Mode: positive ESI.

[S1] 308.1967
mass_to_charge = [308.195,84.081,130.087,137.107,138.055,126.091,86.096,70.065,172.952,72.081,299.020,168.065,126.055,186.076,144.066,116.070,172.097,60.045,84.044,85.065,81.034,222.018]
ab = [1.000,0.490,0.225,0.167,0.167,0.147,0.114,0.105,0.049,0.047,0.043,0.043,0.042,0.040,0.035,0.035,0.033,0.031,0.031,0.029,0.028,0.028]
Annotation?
Ion formula C16H26N3O3+; adduct and structure open. Likely class: Carboxylic acids and derivatives. Eluted at 0.7 min.
Possible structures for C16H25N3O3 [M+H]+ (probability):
- CC(=O)NC(CCCCn1c(C)nc2c1CCCC2)C(=O)O (in silico), p=0.09
- CC(=O)NC(CCCCn1ccnc1C1CCCC1)C(=O)O (in silico), p=0.04
- other, p=0.87
Annotated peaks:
- 308.195 C16H26N3O3+ (precursor)
- 172.097 C8H14NO3+
- 168.065 C8H10NO3+
- 144.066 C6H10NO3+
- 138.055 C7H8NO2+
- 137.107 C8H13N2+
- 130.087 C6H12NO2+
- 126.091 C7H12NO+
- 126.055 C6H8NO2+
- 116.070 C5H10NO2+
- 86.096 C5H12N+
- 85.065 C5H9O+
- 84.081 C5H10N+
- 84.044 C4H6NO+
- 81.034 C5H5O+
- 72.081 C4H10N+
- 70.065 C4H8N+
- 60.045 C2H6NO+

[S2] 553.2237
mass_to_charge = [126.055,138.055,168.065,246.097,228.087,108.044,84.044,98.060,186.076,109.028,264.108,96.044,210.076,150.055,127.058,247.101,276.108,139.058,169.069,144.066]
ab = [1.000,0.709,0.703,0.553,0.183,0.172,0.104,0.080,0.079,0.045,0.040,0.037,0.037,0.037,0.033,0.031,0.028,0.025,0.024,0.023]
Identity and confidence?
Ion formula C22H37N2O14+; adduct and structure open. Likely class: Organooxygen compounds. Eluted at 0.5 min.
Annotated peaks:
- 264.108 C10H18NO7+
- 246.097 C10H16NO6+
- 228.087 C10H14NO5+
- 186.076 C8H12NO4+
- 168.065 C8H10NO3+
- 138.055 C7H8NO2+
- 126.055 C6H8NO2+
- 109.028 C6H5O2+
- 108.044 C6H6NO+
- 98.060 C5H8NO+
- 84.044 C4H6NO+

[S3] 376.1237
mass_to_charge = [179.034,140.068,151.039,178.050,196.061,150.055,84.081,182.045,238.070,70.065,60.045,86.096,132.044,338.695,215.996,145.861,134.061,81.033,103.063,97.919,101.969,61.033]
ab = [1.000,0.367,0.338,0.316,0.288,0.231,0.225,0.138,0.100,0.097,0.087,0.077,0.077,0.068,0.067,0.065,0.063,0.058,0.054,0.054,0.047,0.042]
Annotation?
Ion C15H22NO10+, likely [M+H]+ of C15H21NO10; structure open. Eluted at 0.9 min.
Annotated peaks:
- 238.070 C11H12NO5+
- 196.061 C9H10NO4+
- 182.045 C8H8NO4+
- 179.034 C9H7O4+
- 178.050 C9H8NO3+
- 151.039 C8H7O3+
- 150.055 C8H8NO2+
- 134.061 C8H8NO+
- 132.044 C8H6NO+
- 86.096 C5H12N+
- 84.081 C5H10N+
- 81.033 C5H5O+
- 70.065 C4H8N+
- 60.045 C2H6NO+

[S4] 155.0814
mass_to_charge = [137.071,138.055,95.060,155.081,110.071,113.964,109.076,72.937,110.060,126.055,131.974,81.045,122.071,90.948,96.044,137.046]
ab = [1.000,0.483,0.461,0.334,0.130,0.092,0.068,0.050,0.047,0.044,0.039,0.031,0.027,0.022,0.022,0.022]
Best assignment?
Ion C7H11N2O2+, likely [M+H]+ of C7H10N2O2; structure open. Eluted at 0.3 min.
Possible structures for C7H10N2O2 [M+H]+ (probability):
- 3-(1-methylimidazol-4-yl)propanoic acid, Cn1cnc(CCC(=O)O)c1, p=0.13
- other, p=0.87
Annotated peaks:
- 155.081 C7H11N2O2+ (precursor)
- 138.055 C7H8NO2+ loss of NH3
- 137.071 C7H9N2O+ loss of H2O
- 126.055 C6H8NO2+ loss of CH3N
- 110.060 C6H8NO+ loss of CH3NO
- 109.076 C6H9N2+ loss of CH2O2
- 95.060 C5H7N2+ loss of C2H4O2

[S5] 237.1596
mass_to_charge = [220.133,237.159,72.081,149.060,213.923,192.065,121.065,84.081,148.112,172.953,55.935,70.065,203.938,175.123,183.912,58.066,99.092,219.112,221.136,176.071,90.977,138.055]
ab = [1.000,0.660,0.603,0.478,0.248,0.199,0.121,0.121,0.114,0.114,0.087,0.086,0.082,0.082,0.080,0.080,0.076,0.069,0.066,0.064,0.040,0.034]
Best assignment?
Ion C13H21N2O2+, likely [M+H]+ of C13H20N2O2; structure open. Eluted at 0.8 min.
Possible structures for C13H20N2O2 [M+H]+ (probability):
- N-(4-aminobutyl)-3-(4-hydroxyphenyl)propanimidic acid, NCCCCNC(=O)CCc1ccc(O)cc1, p=0.25
- NCCCCNC(=O)CCc1cccc(O)c1 (in silico), p=0.10
- N-(4-aminobutyl)-3-(2-hydroxyphenyl)propanamide, NCCCCNC(=O)CCc1ccccc1O, p=0.08
- other, p=0.57
Annotated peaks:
- 237.159 C13H21N2O2+ (precursor)
- 220.133 C13H18NO2+ loss of NH3
- 175.123 C11H15N2+ loss of C2H6O2
- 149.060 C9H9O2+ loss of C4H12N2
- 148.112 C10H14N+ loss of C3H7NO2
- 121.065 C8H9O+
- 99.092 C5H11N2+
- 84.081 C5H10N+
- 72.081 C4H10N+
- 70.065 C4H8N+
- 58.066 C3H8N+

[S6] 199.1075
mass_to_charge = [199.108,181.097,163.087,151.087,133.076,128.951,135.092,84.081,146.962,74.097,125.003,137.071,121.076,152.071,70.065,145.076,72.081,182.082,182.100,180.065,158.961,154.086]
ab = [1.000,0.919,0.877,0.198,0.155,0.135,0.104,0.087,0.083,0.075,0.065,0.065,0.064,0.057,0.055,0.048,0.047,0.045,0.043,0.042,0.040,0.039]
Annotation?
Ion C9H15N2O3+, likely [M+H]+ of C9H14N2O3; structure open. Eluted at 0.4 min.
Possible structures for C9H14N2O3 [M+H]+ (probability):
- 2-Methyl-3-(2',3',4'-trihydroxybutyl)pyrazine, Cc1nccnc1CC(O)C(O)CO, p=0.08
- 4-(6-methylpyrazin-2-yl)butane-1,2,3-triol, Cc1cncc(CC(O)C(O)CO)n1, p=0.04
- other, p=0.88
Annotated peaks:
- 199.108 C9H15N2O3+ (precursor)
- 182.082 C9H12NO3+ loss of NH3
- 181.097 C9H13N2O2+ loss of H2O
- 163.087 C9H11N2O+ loss of 2 H2O
- 154.086 C8H12NO2+ loss of CH3NO
- 152.071 C8H10NO2+ loss of CH5NO
- 151.087 C8H11N2O+ loss of CH4O2
- 145.076 C9H9N2+ loss of 3 H2O
- 137.071 C7H9N2O+ loss of C2H6O2
- 135.092 C8H11N2+ loss of CH2O2 + H2O
- 133.076 C8H9N2+ loss of CH6O3
- 121.076 C7H9N2+ loss of C2H6O3
- 84.081 C5H10N+
- 74.097 C4H12N+
- 72.081 C4H10N+
- 70.065 C4H8N+

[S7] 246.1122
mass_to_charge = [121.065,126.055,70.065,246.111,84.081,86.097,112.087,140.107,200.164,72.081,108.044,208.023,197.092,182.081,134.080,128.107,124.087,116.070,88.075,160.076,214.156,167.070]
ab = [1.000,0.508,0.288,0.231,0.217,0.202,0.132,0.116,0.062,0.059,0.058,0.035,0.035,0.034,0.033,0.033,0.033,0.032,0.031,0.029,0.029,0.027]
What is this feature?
Ion formula C14H16NO3+; adduct and structure open. Eluted at 0.8 min.
Annotated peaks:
- 246.111 C14H16NO3+ (precursor)
- 126.055 C6H8NO2+
- 121.065 C8H9O+
- 108.044 C6H6NO+
- 84.081 C5H10N+
- 72.081 C4H10N+
- 70.065 C4H8N+

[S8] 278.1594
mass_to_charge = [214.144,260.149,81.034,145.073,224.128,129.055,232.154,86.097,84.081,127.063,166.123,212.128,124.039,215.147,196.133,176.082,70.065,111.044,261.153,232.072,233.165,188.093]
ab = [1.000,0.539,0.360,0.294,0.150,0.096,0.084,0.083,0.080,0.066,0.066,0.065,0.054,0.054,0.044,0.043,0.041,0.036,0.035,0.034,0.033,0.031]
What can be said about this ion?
Ion C12H24NO6+, likely [M+H]+ of C12H23NO6; structure open. Likely class: Carboxylic acids and derivatives. Eluted at 0.4 min.
Annotated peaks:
- 260.149 C12H22NO5+ loss of H2O
- 232.154 C11H22NO4+ loss of CH2O2
- 224.128 C12H18NO3+ loss of 3 H2O
- 214.144 C11H20NO3+ loss of CH2O2 + H2O
- 212.128 C11H18NO3+ loss of CH6O3
- 196.133 C11H18NO2+ loss of CH6O4
- 166.123 C10H16NO+
- 129.055 C6H9O3+
- 124.039 C6H6NO2+
- 86.097 C5H12N+
- 84.081 C5H10N+
- 81.034 C5H5O+
- 70.065 C4H8N+

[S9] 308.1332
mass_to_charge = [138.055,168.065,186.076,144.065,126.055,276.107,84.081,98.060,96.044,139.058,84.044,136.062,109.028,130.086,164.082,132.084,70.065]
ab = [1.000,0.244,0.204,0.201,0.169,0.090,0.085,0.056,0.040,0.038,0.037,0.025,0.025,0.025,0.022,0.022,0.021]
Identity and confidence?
Ion C12H22NO8+, likely [M+H]+ of C12H21NO8; structure open. Likely class: Organooxygen compounds. Eluted at 0.4 min.
Possible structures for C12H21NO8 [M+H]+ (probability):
- COC1OC(CO)C(O)C(OC(C)C(=O)O)C1NC(C)=O, p=0.47
- other, p=0.53
Annotated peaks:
- 276.107 C11H18NO7+ loss of CH4O
- 186.076 C8H12NO4+
- 168.065 C8H10NO3+
- 144.065 C6H10NO3+
- 138.055 C7H8NO2+
- 126.055 C6H8NO2+
- 98.060 C5H8NO+
- 84.081 C5H10N+

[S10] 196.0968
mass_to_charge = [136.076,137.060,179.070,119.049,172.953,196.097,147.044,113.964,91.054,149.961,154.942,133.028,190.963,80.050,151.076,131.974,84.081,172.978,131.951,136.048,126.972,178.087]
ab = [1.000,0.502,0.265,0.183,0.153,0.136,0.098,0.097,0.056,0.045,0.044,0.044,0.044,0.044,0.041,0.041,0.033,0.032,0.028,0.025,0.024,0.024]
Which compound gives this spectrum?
C10H13NO3, [M+H]+: Tyrosine methyl ester or an isomer (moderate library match). COC(=O)C(N)Cc1ccc(O)cc1. Compound class: Carboxylic acids and derivatives. Eluted at 0.6 min.
Annotated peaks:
- 196.097 C10H14NO3+ (precursor)
- 179.070 C10H11O3+ loss of NH3
- 151.076 C9H11O2+ loss of CH3NO
- 147.044 C9H7O2+ loss of CH7NO
- 137.060 C8H9O2+ loss of C2H5NO
- 136.076 C8H10NO+ loss of C2H4O2
- 119.049 C8H7O+ loss of C2H7NO2
- 91.054 C7H7+

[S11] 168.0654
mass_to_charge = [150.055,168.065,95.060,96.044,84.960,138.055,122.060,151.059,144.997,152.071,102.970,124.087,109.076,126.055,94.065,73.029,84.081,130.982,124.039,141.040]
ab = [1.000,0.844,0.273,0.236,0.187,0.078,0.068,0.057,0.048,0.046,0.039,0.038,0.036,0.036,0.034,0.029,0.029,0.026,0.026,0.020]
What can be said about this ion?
Ion formula C8H10NO3+; adduct and structure open. May be an in-source fragment. Eluted at 0.3 min.
Annotated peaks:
- 168.065 C8H10NO3+ (precursor)
- 150.055 C8H8NO2+ loss of H2O
- 138.055 C7H8NO2+ loss of CH2O
- 122.060 C7H8NO+ loss of CH2O2
- 96.044 C5H6NO+ loss of C3H4O2

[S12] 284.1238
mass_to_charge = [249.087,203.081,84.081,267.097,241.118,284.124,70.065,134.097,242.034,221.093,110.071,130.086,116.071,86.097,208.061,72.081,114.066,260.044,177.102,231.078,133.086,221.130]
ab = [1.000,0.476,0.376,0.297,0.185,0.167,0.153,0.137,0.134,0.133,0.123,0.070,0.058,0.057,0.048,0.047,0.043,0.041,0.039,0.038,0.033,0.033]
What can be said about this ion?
Ion formula C12H18N3O5+; adduct and structure open. Eluted at 0.7 min.
Annotated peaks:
- 284.124 C12H18N3O5+ (precursor)
- 267.097 C12H15N2O5+ loss of NH3
- 249.087 C12H13N2O4+ loss of H2O + NH3
- 241.118 C11H17N2O4+ loss of HNCO
- 221.093 C11H13N2O3+ loss of CH5NO2
- 208.061 C10H10NO4+ loss of C2H8N2O
- 203.081 C11H11N2O2+ loss of CH7NO3
- 134.097 C9H12N+
- 130.086 C6H12NO2+
- 116.071 C5H10NO2+
- 114.066 C4H8N3O+
- 110.071 C5H8N3+
- 86.097 C5H12N+
- 84.081 C5H10N+
- 72.081 C4H10N+
- 70.065 C4H8N+

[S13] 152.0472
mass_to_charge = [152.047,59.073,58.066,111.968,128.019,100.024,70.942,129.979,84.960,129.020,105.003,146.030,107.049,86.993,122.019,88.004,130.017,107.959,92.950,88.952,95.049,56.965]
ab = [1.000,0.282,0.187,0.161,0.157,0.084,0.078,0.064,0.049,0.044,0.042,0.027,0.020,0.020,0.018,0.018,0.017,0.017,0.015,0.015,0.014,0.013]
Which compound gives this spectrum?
No annotation. Eluted at 0.9 min.

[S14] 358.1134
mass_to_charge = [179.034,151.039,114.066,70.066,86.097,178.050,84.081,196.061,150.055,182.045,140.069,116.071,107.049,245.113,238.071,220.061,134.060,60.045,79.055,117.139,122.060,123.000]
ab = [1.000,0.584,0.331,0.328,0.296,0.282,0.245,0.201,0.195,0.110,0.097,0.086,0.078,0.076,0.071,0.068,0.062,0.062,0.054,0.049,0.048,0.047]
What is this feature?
Ion formula C15H20NO9+; adduct and structure open. Likely class: Carboxylic acids and derivatives. Eluted at 0.9 min.
Annotated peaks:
- 238.071 C11H12NO5+
- 220.061 C11H10NO4+
- 196.061 C9H10NO4+
- 182.045 C8H8NO4+
- 179.034 C9H7O4+
- 178.050 C9H8NO3+
- 151.039 C8H7O3+
- 150.055 C8H8NO2+
- 134.060 C8H8NO+
- 122.060 C7H8NO+
- 107.049 C7H7O+
- 86.097 C5H12N+
- 84.081 C5H10N+
- 79.055 C6H7+
- 70.066 C4H8N+
- 60.045 C2H6NO+

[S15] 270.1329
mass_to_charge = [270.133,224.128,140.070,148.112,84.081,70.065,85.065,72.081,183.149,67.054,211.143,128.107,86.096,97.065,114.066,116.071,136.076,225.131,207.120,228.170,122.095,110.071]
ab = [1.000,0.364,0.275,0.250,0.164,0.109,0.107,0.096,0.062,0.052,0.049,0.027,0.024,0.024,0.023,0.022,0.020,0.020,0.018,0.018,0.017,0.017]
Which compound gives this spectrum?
Best ion formula, uncertain: C13H20NO5+. Eluted at 0.7 min.
Annotated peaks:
- 270.133 C13H20NO5+ (precursor)
- 224.128 C12H18NO3+ loss of CH2O2
- 148.112 C10H14N+
- 140.070 C7H10NO2+
- 136.076 C8H10NO+
- 128.107 C7H14NO+
- 116.071 C5H10NO2+
- 97.065 C6H9O+
- 86.096 C5H12N+
- 85.065 C5H9O+
- 84.081 C5H10N+
- 72.081 C4H10N+
- 70.065 C4H8N+
- 67.054 C5H7+

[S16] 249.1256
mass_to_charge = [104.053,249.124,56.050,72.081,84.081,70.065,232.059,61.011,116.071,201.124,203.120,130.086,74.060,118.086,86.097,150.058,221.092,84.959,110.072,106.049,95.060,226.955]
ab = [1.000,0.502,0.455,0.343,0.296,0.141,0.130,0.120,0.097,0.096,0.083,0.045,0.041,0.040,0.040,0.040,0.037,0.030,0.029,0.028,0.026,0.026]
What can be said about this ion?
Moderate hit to met-val, CSCCC(N)C(=O)NC(C(=O)O)C(C)C; C10H20N2O3S as [M+H]+. The formula is firmer than the structure. (Organic acids and derivatives / Carboxylic acids and derivatives). Eluted at 0.6 min.
Annotated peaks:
- 249.124 C10H21N2O3S+ (precursor)
- 201.124 C9H17N2O3+ loss of CH4S
- 118.086 C5H12NO2+
- 116.071 C5H10NO2+
- 104.053 C4H10NS+
- 86.097 C5H12N+
- 84.081 C5H10N+
- 74.060 C3H8NO+
- 72.081 C4H10N+
- 70.065 C4H8N+
- 61.011 C2H5S+
- 56.050 C3H6N+

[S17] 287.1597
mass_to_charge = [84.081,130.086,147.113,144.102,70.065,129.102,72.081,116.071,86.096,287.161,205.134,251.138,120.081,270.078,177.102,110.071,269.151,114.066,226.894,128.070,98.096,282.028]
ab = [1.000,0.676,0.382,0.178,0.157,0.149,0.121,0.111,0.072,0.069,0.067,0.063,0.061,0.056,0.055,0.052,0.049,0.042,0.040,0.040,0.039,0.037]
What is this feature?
Ion C13H23N2O5+, likely [M+H]+ of C13H22N2O5; structure open. Likely class: Carboxylic acids and derivatives. Eluted at 0.7 min.
Annotated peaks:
- 287.161 C13H23N2O5+ (precursor)
- 269.151 C13H21N2O4+ loss of H2O
- 251.138 C13H19N2O3+ loss of 2 H2O
- 205.134 C12H17N2O+ loss of CH6O4
- 177.102 C10H13N2O+
- 147.113 C6H15N2O2+
- 144.102 C7H14NO2+
- 130.086 C6H12NO2+
- 129.102 C6H13N2O+
- 128.070 C6H10NO2+
- 120.081 C8H10N+
- 116.071 C5H10NO2+
- 86.096 C5H12N+
- 84.081 C5H10N+
- 72.081 C4H10N+
- 70.065 C4H8N+

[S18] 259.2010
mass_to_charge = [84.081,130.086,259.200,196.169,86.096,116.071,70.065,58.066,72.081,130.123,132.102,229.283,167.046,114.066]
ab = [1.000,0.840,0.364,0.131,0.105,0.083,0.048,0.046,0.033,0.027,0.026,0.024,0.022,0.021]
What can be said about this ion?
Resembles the [M+H]+ spectrum of Lys-C8:0 (CCCCCCCC(=O)NC(CCCCN)C(=O)O, m/z 273.2173); the precursor differs by -CH2. That gives C13H26N2O3 ([M+H]+). Suggests one CH2 fewer (demethylated form or lower homolog). Treat the relationship as a lead only. Eluted at 0.8 min.
Annotated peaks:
- 259.200 C13H27N2O3+ (precursor)
- 196.169 C12H22NO+ loss of CH5NO2
- 130.123 C7H16NO+
- 130.086 C6H12NO2+
- 116.071 C5H10NO2+
- 86.096 C5H12N+
- 84.081 C5H10N+
- 72.081 C4H10N+
- 70.065 C4H8N+
- 58.066 C3H8N+

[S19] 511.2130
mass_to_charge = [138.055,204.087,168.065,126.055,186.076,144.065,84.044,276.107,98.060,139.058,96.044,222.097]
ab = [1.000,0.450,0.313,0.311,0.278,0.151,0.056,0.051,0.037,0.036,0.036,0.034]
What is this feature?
Ion formula C20H35N2O13+; adduct and structure open. Likely class: Organooxygen compounds. Eluted at 0.4 min.
Annotated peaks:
- 276.107 C11H18NO7+
- 204.087 C8H14NO5+
- 186.076 C8H12NO4+
- 168.065 C8H10NO3+
- 144.065 C6H10NO3+
- 138.055 C7H8NO2+
- 126.055 C6H8NO2+
- 84.044 C4H6NO+

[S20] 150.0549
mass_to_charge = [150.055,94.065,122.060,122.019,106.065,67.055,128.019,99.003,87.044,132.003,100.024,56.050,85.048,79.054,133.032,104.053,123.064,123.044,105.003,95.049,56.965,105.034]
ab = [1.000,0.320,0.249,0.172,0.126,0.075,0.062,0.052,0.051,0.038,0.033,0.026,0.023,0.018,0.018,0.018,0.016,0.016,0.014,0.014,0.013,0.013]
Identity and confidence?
Ion formula C8H8NO2+; adduct and structure open. Eluted at 0.4 min.
Possible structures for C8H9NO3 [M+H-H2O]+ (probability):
- Pyridoxal, Cc1ncc(CO)c(C=O)c1O, p=0.42
- other, p=0.58
Annotated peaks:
- 150.055 C8H8NO2+ (precursor)
- 123.044 C7H7O2+ loss of HCN
- 122.060 C7H8NO+ loss of CO
- 106.065 C7H8N+ loss of CO2
- 105.034 C7H5O+ loss of CH3NO
- 95.049 C6H7O+ loss of C2HNO
- 94.065 C6H8N+ loss of C2O2
- 79.054 C6H7+ loss of C2HNO2
- 67.055 C5H7+ loss of C3HNO2

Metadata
Organism: Mus musculus
Mass spectrometer: Q Exactive
Preparation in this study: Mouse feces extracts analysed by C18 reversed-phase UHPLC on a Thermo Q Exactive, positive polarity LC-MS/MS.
Medium: normal chow diet
Material: feces
Genotype: wild type
Title: SEED - Fpr1
Keywords: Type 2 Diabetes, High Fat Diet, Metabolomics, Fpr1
